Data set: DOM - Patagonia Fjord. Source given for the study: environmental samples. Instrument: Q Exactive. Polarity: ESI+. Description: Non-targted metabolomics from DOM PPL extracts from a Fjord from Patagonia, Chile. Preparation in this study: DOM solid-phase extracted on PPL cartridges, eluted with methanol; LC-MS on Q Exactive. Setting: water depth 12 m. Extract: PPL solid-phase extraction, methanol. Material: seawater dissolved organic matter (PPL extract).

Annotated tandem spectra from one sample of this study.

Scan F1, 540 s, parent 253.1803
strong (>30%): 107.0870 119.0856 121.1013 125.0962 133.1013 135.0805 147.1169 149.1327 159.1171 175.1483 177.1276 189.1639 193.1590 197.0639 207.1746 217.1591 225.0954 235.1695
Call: The ion is C15H25O3+. (p = 1.00).
Fragment ions: 119.0856 C9H11+; 125.0962 C8H13O+; 147.1169 C11H15+; 149.1327 C11H17+; 159.1171 C12H15+ loss of C3H10O3; 175.1483 C13H19+ loss of C2H6O3; 177.1276 C12H17O+ loss of C3H8O2; 189.1639 C14H21+ loss of CH2O2 + H2O; 193.1590 C13H21O+ loss of C2H4O2; 207.1746 C14H23O+ loss of CH2O2; 217.1591 C15H21O+ loss of 2 H2O; 235.1695 C15H23O2+ loss of H2O

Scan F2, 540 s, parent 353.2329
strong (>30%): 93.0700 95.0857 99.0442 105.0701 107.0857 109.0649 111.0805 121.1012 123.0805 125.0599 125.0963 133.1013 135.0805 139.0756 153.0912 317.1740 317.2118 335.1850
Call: The ion is C20H33O5+. (p = 1.00).
Fragment ions: 93.0700 C7H9+; 95.0857 C7H11+; 99.0442 C5H7O2+; 105.0701 C8H9+; 107.0857 C8H11+; 109.0649 C7H9O+; 111.0805 C7H11O+; 125.0599 C7H9O2+; 125.0963 C8H13O+; 139.0756 C8H11O2+; 153.0912 C9H13O2+; 317.2118 C20H29O3+ loss of 2 H2O

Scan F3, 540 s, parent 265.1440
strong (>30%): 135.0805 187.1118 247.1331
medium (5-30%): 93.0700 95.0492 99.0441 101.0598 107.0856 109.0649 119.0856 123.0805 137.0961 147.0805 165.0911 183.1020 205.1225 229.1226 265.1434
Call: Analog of Rupestonic acid (C=C(C(=O)O)C1CCC(C)C2CC(=O)C(C)=C2C1); mass difference +15.9949, +O. Formula C15H20O4, [M+H]+. The link is tentative.
Fragment ions: 93.0700 C7H9+; 95.0492 C6H7O+; 99.0441 C5H7O2+; 107.0856 C8H11+; 109.0649 C7H9O+; 119.0856 C9H11+; 147.0805 C10H11O+; 187.1118 C13H15O+ loss of C2H6O3; 205.1225 C13H17O2+ loss of C2H4O2; 229.1226 C15H17O2+ loss of 2 H2O; 247.1331 C15H19O3+ loss of H2O; 265.1434 precursor
